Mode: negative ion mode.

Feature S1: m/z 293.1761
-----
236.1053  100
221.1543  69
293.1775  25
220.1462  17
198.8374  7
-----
Likely formula C17H26O4 ([M-H]-, ion C17H25O4-). Elutes at 346 s. Energy setting: 25.
Assigned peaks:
220.1462 C14H20O2-•
221.1543 C14H21O2- (loss of C3H4O2)
236.1053 C13H16O4-•
293.1775 C17H25O4- precursor
Candidates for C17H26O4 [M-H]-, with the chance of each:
0.37 CC(C)(C)C1=CC(O)(CCC(=O)O)C=C(C(C)(C)C)C1=O
0.04 CCOC(=O)C1=CC(O)(C(C)(C)C)C(=O)C(C(C)(C)C)=C1
0.04 (3,5-ditert-butyl-4-hydroxyphenyl) 3-hydroxypropanoate, CC(C)(C)c1cc(OC(=O)CCO)cc(C(C)(C)C)c1O
0.55 not listed

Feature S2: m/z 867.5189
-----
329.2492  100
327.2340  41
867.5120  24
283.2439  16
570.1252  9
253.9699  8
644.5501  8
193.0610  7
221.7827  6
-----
Likely formula C50H77O10P ([M-H]-, ion C50H76O10P-). Elutes at 349 s. Energy setting: 25.
Assigned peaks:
283.2439 C21H31-
329.2492 C22H33O2-
867.5120 C50H76O10P- precursor

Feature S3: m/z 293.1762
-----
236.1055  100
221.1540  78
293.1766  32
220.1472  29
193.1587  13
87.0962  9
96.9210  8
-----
Likely formula C17H26O4 ([M-H]-, ion C17H25O4-). Elutes at 354 s. Energy setting: 25.
Assigned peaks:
220.1472 C14H20O2-•
221.1540 C14H21O2- (loss of C3H4O2)
236.1055 C13H16O4-•
293.1766 C17H25O4- precursor
Candidates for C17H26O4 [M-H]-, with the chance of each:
0.36 CC(C)(C)C1=CC(O)(CCC(=O)O)C=C(C(C)(C)C)C1=O
0.04 CCOC(=O)C1=CC(O)(C(C)(C)C)C(=O)C(C(C)(C)C)=C1
0.04 (3,5-ditert-butyl-4-hydroxyphenyl) 3-hydroxypropanoate, CC(C)(C)c1cc(OC(=O)CCO)cc(C(C)(C)C)c1O
0.56 not listed

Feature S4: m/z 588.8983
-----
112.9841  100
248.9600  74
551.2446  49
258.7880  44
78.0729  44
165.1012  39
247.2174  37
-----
No annotation. Elutes at 354 s. Energy setting: 25.

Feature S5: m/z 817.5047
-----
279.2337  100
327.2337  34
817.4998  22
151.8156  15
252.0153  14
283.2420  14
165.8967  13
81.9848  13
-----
Likely formula C46H75O10P ([M-H]-, ion C46H74O10P-). Elutes at 361 s. Energy setting: 25.
Assigned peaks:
279.2337 C18H31O2-
327.2337 C22H31O2-
817.4998 C46H74O10P- precursor

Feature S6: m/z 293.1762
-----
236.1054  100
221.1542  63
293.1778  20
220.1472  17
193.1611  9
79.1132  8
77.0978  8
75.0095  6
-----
Likely formula C17H26O4 ([M-H]-, ion C17H25O4-). Elutes at 362 s. Energy setting: 25.
Assigned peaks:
75.0095 C2H3O3-
220.1472 C14H20O2-•
221.1542 C14H21O2- (loss of C3H4O2)
236.1054 C13H16O4-•
293.1778 C17H25O4- precursor
Candidates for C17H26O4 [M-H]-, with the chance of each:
0.36 CC(C)(C)C1=CC(O)(CCC(=O)O)C=C(C(C)(C)C)C1=O
0.04 CCOC(=O)C1=CC(O)(C(C)(C)C)C(=O)C(C(C)(C)C)=C1
0.04 (3,5-ditert-butyl-4-hydroxyphenyl) 3-hydroxypropanoate, CC(C)(C)c1cc(OC(=O)CCO)cc(C(C)(C)C)c1O
0.56 not listed

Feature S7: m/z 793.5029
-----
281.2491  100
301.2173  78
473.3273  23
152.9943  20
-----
Tentative composition C44H74O10P-. Elutes at 365 s. Energy setting: 25.
Assigned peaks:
281.2491 C18H33O2-
301.2173 C20H29O2-
473.3273 C29H45O5-

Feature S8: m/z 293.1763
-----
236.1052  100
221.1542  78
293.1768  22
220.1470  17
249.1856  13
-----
Likely formula C17H26O4 ([M-H]-, ion C17H25O4-). Elutes at 370 s. Energy setting: 25.
Assigned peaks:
220.1470 C14H20O2-•
221.1542 C14H21O2- (loss of C3H4O2)
236.1052 C13H16O4-•
249.1856 C16H25O2- (loss of CO2)
293.1768 C17H25O4- precursor
Candidates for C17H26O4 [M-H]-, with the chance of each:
0.37 CC(C)(C)C1=CC(O)(CCC(=O)O)C=C(C(C)(C)C)C1=O
0.04 CCOC(=O)C1=CC(O)(C(C)(C)C)C(=O)C(C(C)(C)C)=C1
0.04 (3,5-ditert-butyl-4-hydroxyphenyl) 3-hydroxypropanoate, CC(C)(C)c1cc(OC(=O)CCO)cc(C(C)(C)C)c1O
0.55 not listed

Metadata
Organism or sample type: Homo sapiens
Acquired on: Thermo Q Exactive Orbitrap
Material: renal cancer cells
Medium: DMEM with 10% fetal bovine serum
Strain: RCC4
Method: negative ion mode
Genotype: STBD1 knockdown (shSTBD1)
Extract: methanol-chloroform lipid extraction
Project: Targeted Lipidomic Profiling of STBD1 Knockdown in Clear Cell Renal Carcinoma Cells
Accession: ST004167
